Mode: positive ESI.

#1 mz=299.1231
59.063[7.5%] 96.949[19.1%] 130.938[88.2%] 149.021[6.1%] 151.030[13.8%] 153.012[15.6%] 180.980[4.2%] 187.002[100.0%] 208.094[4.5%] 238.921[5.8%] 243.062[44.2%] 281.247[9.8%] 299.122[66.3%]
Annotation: Ion C12H28O2PS2+, likely [M+H]+ of C12H27O2PS2; structure open. (p = 0.92). Elutes at 6.7 min.
Possible structures for C12H27O2PS2 [M+H]+ (probability): 1-bis(butylsulfanyl)phosphoryloxybutane, CCCCOP(=O)(SCCCC)SCCCC, p=8%; CC(C)COP(=O)(SCC(C)C)SCC(C)C, p=8%; 2-bis(butan-2-ylsulfanyl)phosphoryloxybutane, CCC(C)OP(=O)(SC(C)CC)SC(C)CC, p=3%; other, p=81%
Annotated peaks: 96.949: H2O2PS+; 130.938: H4O2PS2+; 153.012: C4H10O2PS+; 187.002: C4H12O2PS2+; 243.062: C8H20O2PS2+ (C4H8 lost); 299.122: C12H28O2PS2+ (precursor)

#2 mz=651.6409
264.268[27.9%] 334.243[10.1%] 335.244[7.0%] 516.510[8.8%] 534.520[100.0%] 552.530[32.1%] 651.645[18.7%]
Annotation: [M+NH4]+ of Cer 41:2;O2, C41H79NO3. (p = 0.91). Elutes at 7.2 min.
Annotated peaks: 264.268: C18H34N+; 534.520: C35H68NO2+; 552.530: C35H70NO3+ (C6H13N lost); 651.645: C41H83N2O3+ (precursor)

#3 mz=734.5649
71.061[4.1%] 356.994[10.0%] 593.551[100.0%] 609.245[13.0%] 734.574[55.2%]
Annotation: Lipid: PE 35:0 (C40H80NO8P, [M+H]+). Elutes at 7.7 min.
Annotated peaks: 593.551: C38H73O4+; 734.574: C40H81NO8P+ (precursor)

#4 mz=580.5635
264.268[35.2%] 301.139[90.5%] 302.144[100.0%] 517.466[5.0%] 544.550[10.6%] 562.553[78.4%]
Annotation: Lipid: Cer 18:1;O2/19:0 (C37H73NO3, [M+H]+). Elutes at 7.8 min.
Annotated peaks: 264.268: C18H34N+; 562.553: C37H72NO2+ (H2O lost)

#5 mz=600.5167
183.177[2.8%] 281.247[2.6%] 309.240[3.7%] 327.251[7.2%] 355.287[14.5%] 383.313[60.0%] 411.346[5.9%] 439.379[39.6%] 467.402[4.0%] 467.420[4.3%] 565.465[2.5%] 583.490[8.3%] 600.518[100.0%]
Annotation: Level 3: TG 32:0 | C35H66O6 | [M+NH4]+. Elutes at 7.8 min.
Annotated peaks: 281.247: C18H33O2+; 309.240: C19H33O3+; 327.251: C19H35O4+; 355.287: C21H39O4+; 383.313: C23H43O4+; 411.346: C25H47O4+; 439.379: C27H51O4+; 467.420: C33H55O+; 583.490: C35H67O6+ (NH3 lost); 600.518: C35H70NO6+ (precursor)

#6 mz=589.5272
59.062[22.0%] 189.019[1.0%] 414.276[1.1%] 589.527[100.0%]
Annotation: The ion is C37H69N2O3+. Another ion of the same compound would help confirm this. (p = 0.91). Elutes at 8.3 min.
Annotated peaks: 59.062: C2H7N2+; 589.527: C37H69N2O3+ (precursor)

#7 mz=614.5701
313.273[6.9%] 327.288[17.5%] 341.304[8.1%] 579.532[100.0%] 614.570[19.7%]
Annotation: Tentative composition C37H76NO5+. Elutes at 8.4 min.
Annotated peaks: 313.273: C19H37O3+; 327.288: C20H39O3+; 341.304: C21H41O3+; 579.532: C37H71O4+ (H2O + NH3 lost); 614.570: C37H76NO5+ (precursor)

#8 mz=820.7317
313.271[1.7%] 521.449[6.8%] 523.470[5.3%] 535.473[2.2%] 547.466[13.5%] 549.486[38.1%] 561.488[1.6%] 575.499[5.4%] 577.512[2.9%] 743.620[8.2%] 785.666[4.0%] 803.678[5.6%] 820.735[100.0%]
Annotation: Ion C51H98NO6+, likely [M+NH4]+ of C51H94O6; structure open. Likely class: Glycerolipids. (p = 0.95). Elutes at 10.2 min.
Annotated peaks: 313.271: C19H37O3+; 521.449: C33H61O4+; 523.470: C33H63O4+; 535.473: C34H63O4+; 547.466: C35H63O4+; 549.486: C35H65O4+; 561.488: C36H65O4+; 575.499: C37H67O4+; 577.512: C37H69O4+; 820.735: C51H98NO6+ (precursor)

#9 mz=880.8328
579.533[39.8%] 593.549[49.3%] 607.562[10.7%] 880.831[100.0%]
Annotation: Ion C55H110NO6+, likely [M+NH4]+ of C55H106O6; structure open. Likely class: Glycerolipids. (p = 1.00). Elutes at 11.0 min.
Annotated peaks: 579.533: C37H71O4+; 593.549: C38H73O4+; 607.562: C39H75O4+; 880.831: C55H110NO6+ (precursor)

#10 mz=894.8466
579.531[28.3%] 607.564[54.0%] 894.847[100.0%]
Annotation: Ion C56H112NO6+, likely [M+NH4]+ of C56H108O6; structure open. Likely class: Glycerolipids. (p = 1.00). Elutes at 11.2 min.
Annotated peaks: 579.531: C37H71O4+; 607.564: C39H75O4+; 894.847: C56H112NO6+ (precursor)

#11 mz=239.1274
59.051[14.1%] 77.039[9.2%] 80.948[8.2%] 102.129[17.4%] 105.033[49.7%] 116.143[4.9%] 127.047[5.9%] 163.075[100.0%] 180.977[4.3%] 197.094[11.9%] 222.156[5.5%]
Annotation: Ion C13H19O4+, likely [M+H]+ of C13H18O4; structure open. Likely class: Benzene and substituted derivatives. (p = 0.96). Elutes at 11.9 min.
Possible structures for C13H18O4 [M+H]+ (probability): 1-(2-hydroxypropoxy)propan-2-yl benzoate, CC(O)COCC(C)OC(=O)c1ccccc1, p=9%; 1-(1-hydroxypropan-2-yloxy)propan-2-yl benzoate, CC(CO)OCC(C)OC(=O)c1ccccc1, p=5%; 2-(2-hydroxypropoxy)propyl benzoate, CC(O)COC(C)COC(=O)c1ccccc1, p=3%; 3-(3-hydroxypropoxy)propyl benzoate, O=C(OCCCOCCCO)c1ccccc1, p=3%; other, p=80%
Annotated peaks: 59.051: C3H7O+; 77.039: C6H5+; 105.033: C7H5O+; 163.075: C10H11O2+ (C3H8O2 lost)

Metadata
Study design: Serum from people with fatty liver disease (NAFLD/NASH) was collected at baseline and after 1 and 12 months of subcutaneous leptin treatment. The study asks how the serum metabolome changes during leptin administration.
Run type: standard
Method: positive mode QTOF
Material: lipid standards
Project: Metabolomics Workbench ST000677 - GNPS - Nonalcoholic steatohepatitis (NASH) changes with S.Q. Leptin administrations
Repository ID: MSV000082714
